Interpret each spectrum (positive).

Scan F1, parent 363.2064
m/z:176.143 h:100.00 annotation:C12H18N+, m/z:146.060 h:40.82 annotation:C9H8NO+, m/z:188.071 h:31.35 annotation:C11H10NO2+, m/z:363.208 h:17.98 annotation:precursor, m/z:118.065 h:12.32 annotation:C8H8N+, m/z:144.081 h:7.98 annotation:C10H10N+, m/z:170.060 h:2.79, m/z:234.149 h:2.17
Assignment: Ion formula probably C23H27N2O2+. Confidence 0.83. Eluted at 9.6 min.

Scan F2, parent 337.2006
m/z:79.054 h:100.00 annotation:C6H7+, m/z:337.200 h:97.90 annotation:precursor, m/z:93.070 h:81.49 annotation:C7H9+, m/z:81.070 h:78.96 annotation:C6H9+, m/z:121.101 h:77.98 annotation:C9H13+, m/z:91.054 h:77.83 annotation:C7H7+, m/z:119.086 h:73.83 annotation:C9H11+, m/z:131.086 h:72.85 annotation:C10H11+, m/z:95.086 h:62.74 annotation:C7H11+, m/z:149.096 h:55.86 annotation:C10H13O+
Assignment: Ion C19H29O5+, likely [M+H]+ of C19H28O5; structure open. Confidence 0.79. Eluted at 9.7 min.

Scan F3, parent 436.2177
m/z:107.086 h:100.00 annotation:C8H11+, m/z:93.070 h:79.30 annotation:C7H9+, m/z:135.117 h:66.65 annotation:C10H15+, m/z:85.029 h:48.49 annotation:C4H5O2+, m/z:127.039 h:43.43 annotation:C6H7O3+, m/z:105.018 h:41.97 annotation:C3H5O4+, m/z:97.028 h:29.42 annotation:C5H5O2+, m/z:95.086 h:24.39 annotation:C7H11+, m/z:87.008 h:21.48 annotation:C3H3O3+, m/z:145.050 h:18.52 annotation:C6H9O4+
Assignment: Ion C19H34NO10+, likely [M+NH4]+ of C19H30O10; structure open. Confidence 0.99. Eluted at 9.2 min.
Chance of each structure for C19H30O10 [M+NH4]+: 0.11 CC(C)C1=CC(OC2OC(COC(=O)CC(=O)O)C(O)C(O)C2O)C(C)(O)CC1; 0.04 CC(C)C1=C(OC2OC(COC(=O)CC(=O)O)C(O)C(O)C2O)CC(C)(O)CC1; 0.85 not listed

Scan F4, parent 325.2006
m/z:307.190 h:100.00 annotation:C18H27O4+, m/z:289.179 h:94.34 annotation:C18H25O3+, m/z:121.065 h:89.89 annotation:C8H9O+, m/z:109.065 h:57.32 annotation:C7H9O+, m/z:95.049 h:52.98 annotation:C6H7O+, m/z:81.070 h:44.90 annotation:C6H9+, m/z:125.096 h:43.43 annotation:C8H13O+, m/z:97.101 h:41.89 annotation:C7H13+, m/z:93.070 h:39.28 annotation:C7H9+, m/z:107.085 h:39.04 annotation:C8H11+
Assignment: Ion formula C18H29O5+; adduct and structure open. Confidence 1.00. Eluted at 9.4 min.

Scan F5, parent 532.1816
m/z:147.044 h:100.00 annotation:C9H7O2+, m/z:121.065 h:35.03 annotation:C8H9O+, m/z:284.128 h:32.76 annotation:C17H18NO3+, m/z:386.145 h:20.04 annotation:C17H24NO9+, m/z:119.049 h:11.34 annotation:C8H7O+, m/z:85.029 h:5.24 annotation:C4H5O2+, m/z:138.091 h:4.76 annotation:C8H12NO+, m/z:127.039 h:4.29 annotation:C6H7O3+, m/z:91.054 h:3.97, m/z:109.029 h:3.31
Assignment: Ion C26H30NO11+, likely [M+H]+ of C26H29NO11; structure open. Confidence 0.98. Eluted at 9.4 min.
Chance of each structure for C26H29NO11 [M+H]+: 0.14 O=C(O)CC(=O)OCC1OC(Oc2ccc(CCNC(=O)C=Cc3ccc(O)cc3)cc2)C(O)C(O)C1O (in silico); 0.05 O=C(O)CC(=O)OCC1OC(Oc2ccc(C=CC(=O)NCCc3ccc(O)cc3)cc2)C(O)C(O)C1O (in silico); 0.81 not listed

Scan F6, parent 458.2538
m/z:145.101 h:100.00 annotation:C11H13+, m/z:119.086 h:69.82 annotation:C9H11+, m/z:173.133 h:61.67 annotation:C13H17+, m/z:105.070 h:58.84 annotation:C8H9+, m/z:131.086 h:58.45 annotation:C10H11+, m/z:133.101 h:51.61 annotation:C10H13+, m/z:121.065 h:44.73 annotation:C8H9O+, m/z:143.086 h:42.92 annotation:C11H11+, m/z:178.050 h:41.24 annotation:C9H8NO3+, m/z:366.191 h:40.75 annotation:C19H28NO6+
Assignment: Ion formula probably C26H36NO6+. Confidence 0.63. Eluted at 9.9 min.

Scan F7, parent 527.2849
m/z:291.195 h:100.00 annotation:C18H27O3+, m/z:527.285 h:85.55 annotation:precursor, m/z:81.070 h:41.77 annotation:C6H9+, m/z:79.054 h:37.40 annotation:C6H7+, m/z:273.185 h:37.35 annotation:C18H25O2+, m/z:365.233 h:36.84 annotation:C21H33O5+, m/z:85.029 h:35.01 annotation:C4H5O2+, m/z:133.101 h:34.42 annotation:C10H13+, m/z:81.034 h:33.59 annotation:C5H5O+, m/z:97.028 h:32.52 annotation:C5H5O2+
Assignment: Ion formula C27H43O10+; adduct and structure open. Confidence 0.93. Eluted at 9.7 min.

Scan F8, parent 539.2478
m/z:291.195 h:100.00 annotation:C18H27O3+, m/z:273.185 h:48.80 annotation:C18H25O2+, m/z:539.247 h:40.21 annotation:precursor, m/z:255.174 h:39.40 annotation:C18H23O+, m/z:213.127 h:27.64 annotation:C15H17O+, m/z:135.080 h:22.88 annotation:C9H11O+, m/z:199.112 h:19.86 annotation:C14H15O+, m/z:85.028 h:19.80 annotation:C4H5O2+, m/z:85.065 h:19.59 annotation:C5H9O+, m/z:189.127 h:18.44 annotation:C13H17O+
Assignment: Ion formula C27H39O11+; adduct and structure open. Confidence 0.97. Eluted at 9.8 min.

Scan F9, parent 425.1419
m/z:425.142 h:100.00 annotation:precursor, m/z:381.152 h:45.12 annotation:C17H26NaO8+, m/z:339.142 h:16.27 annotation:C15H24NaO7+, m/z:121.065 h:5.09 annotation:C8H9O+, m/z:177.089 h:2.84 annotation:C9H14NaO2+, m/z:91.054 h:2.66 annotation:C7H7+, m/z:81.070 h:2.53 annotation:C6H9+, m/z:93.070 h:2.31 annotation:C7H9+, m/z:95.086 h:2.28 annotation:C7H11+, m/z:231.122 h:1.88 annotation:C11H19O5+
Assignment: Ion C18H26NaO10+, likely [M+Na]+ of C18H26O10; structure open. Confidence 0.95. Eluted at 9.3 min.

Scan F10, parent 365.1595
m/z:107.086 h:100.00 annotation:C8H11+, m/z:119.086 h:97.07 annotation:C9H11+, m/z:105.070 h:91.65 annotation:C8H9+, m/z:261.148 h:90.87 annotation:C16H21O3+, m/z:93.070 h:89.45 annotation:C7H9+, m/z:145.101 h:76.37 annotation:C11H13+, m/z:133.101 h:75.39 annotation:C10H13+, m/z:243.138 h:63.38 annotation:C16H19O2+, m/z:81.070 h:62.74 annotation:C6H9+, m/z:147.117 h:62.06 annotation:C11H15+
Assignment: Ion formula C19H25O7+; adduct and structure open. Confidence 0.99. Eluted at 9.2 min.

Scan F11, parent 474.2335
m/z:191.143 h:100.00 annotation:C13H19O+, m/z:136.062 h:82.52, m/z:109.065 h:48.17 annotation:C7H9O+, m/z:133.101 h:48.05 annotation:C10H13+, m/z:173.133 h:46.73 annotation:C13H17+, m/z:209.154 h:35.33 annotation:C13H21O2+, m/z:135.081 h:22.99 annotation:C9H11O+, m/z:121.065 h:19.15 annotation:C8H9O+, m/z:131.086 h:15.81 annotation:C10H11+, m/z:109.101 h:15.11 annotation:C8H13+
Assignment: Ion C22H36NO10+, likely [M+NH4]+ of C22H32O10; structure open. Confidence 0.96. Eluted at 9.9 min.

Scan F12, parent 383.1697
m/z:93.070 h:100.00 annotation:C7H9+, m/z:107.086 h:99.95 annotation:C8H11+, m/z:81.070 h:82.62 annotation:C6H9+, m/z:135.117 h:69.29 annotation:C10H15+, m/z:85.029 h:67.43 annotation:C4H5O2+, m/z:119.086 h:66.26 annotation:C9H11+, m/z:105.070 h:65.53 annotation:C8H9+, m/z:123.044 h:60.69 annotation:C7H7O2+, m/z:81.034 h:58.64 annotation:C5H5O+, m/z:109.101 h:56.88 annotation:C8H13+
Assignment: Ion formula C19H27O8+; adduct and structure open. Confidence 0.93. Eluted at 9.2 min.

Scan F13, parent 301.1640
m/z:163.112 h:100.00 annotation:C11H15O+, m/z:301.164 h:90.58 annotation:precursor, m/z:93.070 h:83.15 annotation:C7H9+, m/z:169.086 h:82.57 annotation:C9H13O3+, m/z:121.101 h:80.13 annotation:C9H13+, m/z:81.070 h:77.39 annotation:C6H9+, m/z:107.086 h:65.58 annotation:C8H11+, m/z:191.107 h:50.44 annotation:C12H15O2+, m/z:167.107 h:48.17 annotation:C10H15O2+, m/z:145.101 h:42.46 annotation:C11H13+
Assignment: Ion formula probably C15H25O6+. Confidence 0.76. Eluted at 9.7 min.

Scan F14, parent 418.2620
m/z:161.133 h:100.00 annotation:C12H17+, m/z:179.143 h:79.20 annotation:C12H19O+, m/z:122.027 h:73.10 annotation:C3H8NO2S+, m/z:95.086 h:67.48 annotation:C7H11+, m/z:81.070 h:42.43 annotation:C6H9+, m/z:119.086 h:35.82 annotation:C9H11+, m/z:133.101 h:25.90 annotation:C10H13+, m/z:105.070 h:21.62 annotation:C8H9+, m/z:137.133 h:20.41 annotation:C10H17+, m/z:135.117 h:19.47 annotation:C10H15+
Assignment: Ion C21H40NO5S+, likely [M+H]+ of C21H39NO5S; structure open. Confidence 0.97. Eluted at 9.7 min.

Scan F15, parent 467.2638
m/z:145.101 h:100.00 annotation:C11H13+, m/z:119.086 h:95.85 annotation:C9H11+, m/z:85.029 h:94.19 annotation:C4H5O2+, m/z:133.101 h:90.48 annotation:C10H13+, m/z:93.070 h:87.99 annotation:C7H9+, m/z:105.070 h:87.06 annotation:C8H9+, m/z:91.054 h:80.03 annotation:C7H7+, m/z:131.086 h:72.80 annotation:C10H11+, m/z:97.029 h:71.14 annotation:C5H5O2+, m/z:157.101 h:65.62 annotation:C12H13+
Assignment: Ion formula C25H39O8+; adduct and structure open. Confidence 0.96. Eluted at 9.8 min.

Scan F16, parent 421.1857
m/z:133.101 h:100.00 annotation:C10H13+, m/z:137.096 h:56.40 annotation:C9H13O+, m/z:191.143 h:47.22 annotation:C13H19O+, m/z:107.086 h:20.68 annotation:C8H11+, m/z:127.039 h:15.82 annotation:C6H7O3+, m/z:121.101 h:11.41 annotation:C9H13+, m/z:149.133 h:9.96 annotation:C11H17+, m/z:135.080 h:7.54 annotation:C9H11O+, m/z:173.133 h:7.36 annotation:C13H17+, m/z:105.070 h:6.96 annotation:C8H9+
Assignment: Ion formula C22H29O8+; adduct and structure open. Confidence 0.93. Eluted at 9.8 min.

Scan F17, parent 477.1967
m/z:163.112 h:100.00 annotation:C11H15O+, m/z:169.086 h:69.34 annotation:C9H13O3+, m/z:191.107 h:62.70 annotation:C12H15O2+, m/z:107.086 h:49.73 annotation:C8H11+, m/z:121.101 h:49.15 annotation:C9H13+, m/z:167.107 h:45.85 annotation:C10H15O2+, m/z:227.128 h:44.58 annotation:C12H19O4+, m/z:85.029 h:42.55 annotation:C4H5O2+, m/z:93.070 h:41.99 annotation:C7H9+, m/z:145.101 h:37.48 annotation:C11H13+
Assignment: Ion C21H33O12+, likely [M+H]+ of C21H32O12; structure open. Confidence 0.71. Eluted at 9.7 min.

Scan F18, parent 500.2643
m/z:299.200 h:100.00 annotation:C20H27O2+, m/z:266.102 h:24.71 annotation:C13H16NO5+, m/z:117.070 h:18.16 annotation:C9H9+, m/z:145.101 h:18.16 annotation:C11H13+, m/z:119.086 h:16.31 annotation:C9H11+, m/z:292.118 h:15.17 annotation:C15H18NO5+, m/z:105.070 h:9.64 annotation:C8H9+, m/z:221.153 h:9.47 annotation:C14H21O2+, m/z:165.091 h:8.77 annotation:C10H13O2+, m/z:243.138 h:8.64 annotation:C16H19O2+
Assignment: Ion formula C28H38NO7+; adduct and structure open. Confidence 0.94. Eluted at 10.0 min.

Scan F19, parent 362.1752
m/z:242.118 h:100.00 annotation:C15H16NO2+, m/z:121.065 h:94.63 annotation:C8H9O+, m/z:214.123 h:45.95 annotation:C14H16NO+, m/z:196.112 h:31.88 annotation:C14H14N+, m/z:362.175 h:19.36 annotation:precursor, m/z:93.070 h:11.04 annotation:C7H9+, m/z:103.054 h:6.36 annotation:C8H7+, m/z:91.054 h:5.44 annotation:C7H7+, m/z:167.073 h:5.32, m/z:95.049 h:3.67
Assignment: Ion formula C23H24NO3+; adduct and structure open. Confidence 0.97. Eluted at 9.2 min.

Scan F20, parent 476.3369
m/z:121.065 h:100.00 annotation:C8H9O+, m/z:138.055 h:99.61 annotation:C7H8NO2+, m/z:476.339 h:25.29 annotation:precursor, m/z:138.091 h:16.15 annotation:C8H12NO+, m/z:136.062 h:10.75, m/z:93.070 h:10.08 annotation:C7H9+, m/z:360.254 h:9.20 annotation:C22H34NO3+, m/z:159.081 h:7.19 annotation:C11H11O+, m/z:125.096 h:6.57 annotation:C8H13O+, m/z:107.086 h:6.45 annotation:C8H11+
Assignment: Ion formula C28H46NO5+; adduct and structure open. Confidence 0.99. Eluted at 9.3 min.

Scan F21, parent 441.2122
m/z:175.148 h:100.00 annotation:C13H19+, m/z:177.164 h:34.50 annotation:C13H21+, m/z:121.101 h:33.33 annotation:C9H13+, m/z:119.086 h:32.30 annotation:C9H11+, m/z:133.101 h:30.64 annotation:C10H13+, m/z:289.053 h:25.78, m/z:205.159 h:24.05 annotation:C14H21O+, m/z:107.086 h:20.14 annotation:C8H11+, m/z:95.086 h:18.98 annotation:C7H11+, m/z:85.029 h:18.18 annotation:C4H5O2+
Assignment: Ion formula C22H33O9+; adduct and structure open. Confidence 0.97. Eluted at 9.6 min.

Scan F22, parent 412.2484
m/z:412.249 h:100.00 annotation:precursor, m/z:384.217 h:17.30 annotation:C23H30NO4+, m/z:254.117 h:10.11 annotation:C16H16NO2+, m/z:322.180 h:3.97 annotation:C21H24NO2+, m/z:240.102 h:3.75 annotation:C15H14NO2+, m/z:255.125 h:3.65 annotation:C16H17NO2+•, m/z:121.065 h:3.54 annotation:C8H9O+, m/z:196.076 h:2.76 annotation:C13H10NO+, m/z:113.060 h:2.76 annotation:C6H9O2+, m/z:210.091 h:1.61 annotation:C14H12NO+
Assignment: Ion formula C25H34NO4+; adduct and structure open. Confidence 0.96. Eluted at 9.2 min.

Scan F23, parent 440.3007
m/z:174.112 h:100.00 annotation:C8H16NO3+, m/z:156.102 h:82.96 annotation:C8H14NO2+, m/z:86.060 h:34.38 annotation:C4H8NO+, m/z:87.044 h:24.99 annotation:C4H7O2+, m/z:88.076 h:15.09 annotation:C4H10NO+, m/z:100.076 h:3.60, m/z:138.091 h:3.50, m/z:110.096 h:2.71, m/z:71.049 h:2.65, m/z:98.060 h:2.12
Assignment: Ion formula probably C24H42NO6+. Confidence 0.81. Eluted at 9.3 min.

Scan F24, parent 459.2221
m/z:135.117 h:100.00 annotation:C10H15+, m/z:211.169 h:90.87 annotation:C13H23O2+, m/z:109.101 h:88.09 annotation:C8H13+, m/z:193.159 h:59.81 annotation:C13H21O+, m/z:175.148 h:53.08 annotation:C13H19+, m/z:119.086 h:35.45 annotation:C9H11+, m/z:95.086 h:25.61 annotation:C7H11+, m/z:133.101 h:22.35 annotation:C10H13+, m/z:137.096 h:16.44 annotation:C9H13O+, m/z:107.086 h:15.22 annotation:C8H11+
Assignment: Ion formula C22H35O10+; adduct and structure open. Confidence 1.00. Eluted at 9.8 min.

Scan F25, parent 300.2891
m/z:282.279 h:100.00 annotation:C18H36NO+, m/z:300.290 h:31.79 annotation:precursor, m/z:95.086 h:20.25 annotation:C7H11+, m/z:81.070 h:20.15 annotation:C6H9+, m/z:121.101 h:16.20 annotation:C9H13+, m/z:93.070 h:14.61 annotation:C7H9+, m/z:79.054 h:11.66 annotation:C6H7+, m/z:107.086 h:9.71 annotation:C8H11+, m/z:109.101 h:8.78 annotation:C8H13+, m/z:83.086 h:8.64 annotation:C6H11+
Assignment: Ion C18H38NO2+, likely [M+H]+ of C18H37NO2; structure open. Confidence 0.95. Eluted at 10.0 min.

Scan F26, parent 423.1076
m/z:423.108 h:100.00 annotation:precursor, m/z:151.039 h:79.69 annotation:C8H7O3+, m/z:232.073 h:68.65 annotation:C13H12O4+•, m/z:217.050 h:48.44 annotation:C12H9O4+, m/z:203.070 h:26.68 annotation:C12H11O3+, m/z:185.060 h:15.38 annotation:C12H9O2+, m/z:231.065 h:14.67 annotation:C13H11O4+, m/z:214.063 h:12.83 annotation:C13H10O3+•, m/z:175.075 h:11.68 annotation:C11H11O2+, m/z:193.050 h:7.51 annotation:C10H9O4+
Assignment: Ion formula C23H19O8+; adduct and structure open. Confidence 0.99. Eluted at 9.3 min.

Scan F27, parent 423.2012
m/z:135.117 h:100.00 annotation:C10H15+, m/z:109.101 h:90.97 annotation:C8H13+, m/z:97.028 h:82.67 annotation:C5H5O2+, m/z:193.159 h:67.72 annotation:C13H21O+, m/z:127.039 h:62.99 annotation:C6H7O3+, m/z:109.028 h:43.68 annotation:C6H5O2+, m/z:175.148 h:41.24 annotation:C13H19+, m/z:119.086 h:38.01 annotation:C9H11+, m/z:211.169 h:36.65 annotation:C13H23O2+, m/z:95.086 h:25.83 annotation:C7H11+
Assignment: Ion formula C22H31O8+; adduct and structure open. Confidence 0.99. Eluted at 9.8 min.

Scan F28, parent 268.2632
m/z:268.263 h:100.00 annotation:precursor, m/z:238.253 h:15.50 annotation:C16H32N+, m/z:250.253 h:11.30 annotation:C17H32N+, m/z:95.086 h:7.60 annotation:C7H11+, m/z:81.070 h:7.51 annotation:C6H9+, m/z:83.086 h:5.33 annotation:C6H11+, m/z:79.054 h:4.64 annotation:C6H7+, m/z:93.070 h:4.03 annotation:C7H9+, m/z:97.101 h:3.87 annotation:C7H13+, m/z:109.101 h:3.66 annotation:C8H13+
Assignment: Ion formula C17H34NO+; adduct and structure open. Confidence 1.00. Eluted at 9.7 min.

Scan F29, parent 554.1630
m/z:510.174 h:100.00 annotation:C25H29NNaO9+, m/z:554.164 h:91.16 annotation:precursor, m/z:306.110 h:49.76 annotation:C17H17NNaO3+, m/z:121.065 h:25.02 annotation:C8H9O+, m/z:468.163 h:24.22 annotation:C23H27NNaO8+, m/z:93.070 h:6.83 annotation:C7H9+, m/z:81.070 h:5.06 annotation:C6H9+, m/z:364.138 h:5.06, m/z:91.054 h:4.80 annotation:C7H7+, m/z:147.044 h:3.64
Assignment: Ion C26H29NNaO11+, likely [M+Na]+ of C26H29NO11; structure open. Class: Organooxygen compounds. This ion alone may not settle the call. Confidence 0.92. Eluted at 9.4 min.

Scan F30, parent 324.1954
m/z:324.196 h:100.00 annotation:precursor, m/z:176.143 h:41.02 annotation:C12H18N+, m/z:103.054 h:22.78 annotation:C8H7+, m/z:107.049 h:14.79 annotation:C7H7O+, m/z:131.049 h:10.45 annotation:C9H7O+, m/z:79.054 h:7.36 annotation:C6H7+, m/z:105.070 h:2.57 annotation:C8H9+, m/z:93.070 h:2.04 annotation:C7H9+, m/z:118.065 h:1.85 annotation:C8H8N+, m/z:214.168 h:1.75
Assignment: Ion formula C21H26NO2+; adduct and structure open. Confidence 0.99. Eluted at 9.8 min.

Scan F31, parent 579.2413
m/z:579.242 h:100.00 annotation:precursor, m/z:535.251 h:28.59 annotation:C26H40NaO10+, m/z:331.188 h:7.63 annotation:C18H28NaO4+, m/z:493.240 h:6.10 annotation:C24H38NaO9+, m/z:161.133 h:4.41 annotation:C12H17+, m/z:517.242 h:4.36 annotation:C26H38NaO9+, m/z:121.065 h:2.82 annotation:C8H9O+, m/z:255.211 h:2.79 annotation:C19H27+, m/z:561.229 h:2.43 annotation:C27H38NaO11+, m/z:243.048 h:2.36 annotation:C8H12NaO7+
Assignment: Ion C27H40NaO12+, likely [M+Na]+ of C27H40O12; structure open. Confidence 0.92. Eluted at 10.0 min.

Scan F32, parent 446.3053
m/z:121.065 h:100.00 annotation:C8H9O+, m/z:446.308 h:21.85 annotation:precursor, m/z:354.243 h:19.62 annotation:C23H32NO2+, m/z:216.139 h:17.68 annotation:C14H18NO+, m/z:136.062 h:16.42, m/z:93.070 h:13.42 annotation:C7H9+, m/z:145.101 h:11.97 annotation:C11H13+, m/z:119.086 h:9.20 annotation:C9H11+, m/z:105.070 h:8.59 annotation:C8H9+, m/z:91.054 h:8.44 annotation:C7H7+
Assignment: Level 4: C30H40NO2+. Eluted at 9.5 min.

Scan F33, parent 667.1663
m/z:463.103 h:100.00 annotation:C25H19O9+, m/z:229.050 h:32.62 annotation:C13H9O4+, m/z:421.092 h:30.08 annotation:C23H17O8+, m/z:230.058 h:28.03 annotation:C13H10O4+•, m/z:243.065 h:14.23 annotation:C14H11O4+, m/z:271.060 h:14.16 annotation:C15H11O5+, m/z:151.039 h:12.30 annotation:C8H7O3+, m/z:297.039 h:11.79 annotation:C16H9O6+, m/z:201.055 h:10.26 annotation:C12H9O3+, m/z:269.044 h:7.06 annotation:C15H9O5+
Assignment: Ion C33H31O15+, likely [M+H]+ of C33H30O15; structure open. Confidence 0.95. Eluted at 9.6 min.

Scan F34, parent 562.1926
m/z:177.055 h:100.00 annotation:C10H9O3+, m/z:314.138 h:69.78 annotation:C18H20NO4+, m/z:147.044 h:36.89 annotation:C9H7O2+, m/z:145.029 h:30.64 annotation:C9H5O2+, m/z:121.065 h:29.39 annotation:C8H9O+, m/z:85.029 h:8.75 annotation:C4H5O2+, m/z:127.039 h:6.13 annotation:C6H7O3+, m/z:151.076 h:4.93 annotation:C9H11O2+, m/z:91.054 h:3.88, m/z:93.070 h:3.82
Assignment: Ion C27H32NO12+, likely [M+H]+ of C27H31NO12; structure open. Confidence 0.95. Eluted at 9.3 min.

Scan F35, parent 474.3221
m/z:121.065 h:100.00 annotation:C8H9O+, m/z:208.133 h:31.69 annotation:C12H18NO2+, m/z:260.164 h:10.13 annotation:C16H22NO2+, m/z:136.062 h:8.47, m/z:320.222 h:8.17 annotation:C19H30NO3+, m/z:474.320 h:7.46 annotation:precursor, m/z:93.070 h:6.46 annotation:C7H9+, m/z:299.200 h:5.54 annotation:C20H27O2+, m/z:362.233 h:4.48 annotation:C21H32NO4+, m/z:91.054 h:3.62
Assignment: Formula C28H43NO5 ([M+H]+), rings plus double bonds: 8. No structure assigned. Eluted at 9.6 min.

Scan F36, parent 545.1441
m/z:545.145 h:100.00 annotation:precursor, m/z:483.108 h:26.22 annotation:C28H19O8+, m/z:423.087 h:23.99 annotation:C26H15O6+, m/z:467.113 h:23.33 annotation:C28H19O7+, m/z:121.065 h:14.56 annotation:C8H9O+, m/z:462.094 h:14.15 annotation:C25H18O9+•, m/z:485.123 h:11.82 annotation:C28H21O8+, m/z:441.099 h:9.19 annotation:C26H17O7+, m/z:469.091 h:8.06 annotation:C27H17O8+, m/z:444.085 h:7.68 annotation:C25H16O8+•
Assignment: Ion formula probably C30H25O10+. Confidence 0.86. Eluted at 10.0 min.

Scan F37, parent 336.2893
m/z:277.216 h:100.00 annotation:C18H29O2+, m/z:336.290 h:80.52 annotation:precursor, m/z:93.070 h:27.49 annotation:C7H9+, m/z:79.054 h:25.17 annotation:C6H7+, m/z:81.070 h:20.46 annotation:C6H9+, m/z:95.086 h:19.20 annotation:C7H11+, m/z:91.054 h:12.82 annotation:C7H7+, m/z:107.086 h:12.66 annotation:C8H11+, m/z:99.044 h:11.60 annotation:C5H7O2+, m/z:121.101 h:10.34 annotation:C9H13+
Assignment: Ion formula C21H38NO2+; adduct and structure open. Confidence 1.00. Eluted at 9.9 min.

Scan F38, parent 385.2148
m/z:385.215 h:100.00 annotation:precursor, m/z:105.070 h:77.15 annotation:C8H9+, m/z:81.070 h:70.17 annotation:C6H9+, m/z:119.086 h:66.80 annotation:C9H11+, m/z:91.054 h:65.82 annotation:C7H7+, m/z:133.101 h:64.84 annotation:C10H13+, m/z:275.200 h:62.65 annotation:C18H27O2+, m/z:145.101 h:60.45 annotation:C11H13+, m/z:93.070 h:57.42 annotation:C7H9+, m/z:95.086 h:53.71 annotation:C7H11+
Assignment: Formula C22H34O3 ([M+K]+), rings plus double bonds: 6. No structure assigned. Eluted at 9.6 min.

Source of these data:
Sample origin: Solanum lycopersicum
Mass spectrometer: Q Exactive
Sample: material: Leaves; extract: methanol-water (1:1); method: Scherzo column, positive ESI, Q Exactive
Project: Tomato Endophyte Positive Mode
Repository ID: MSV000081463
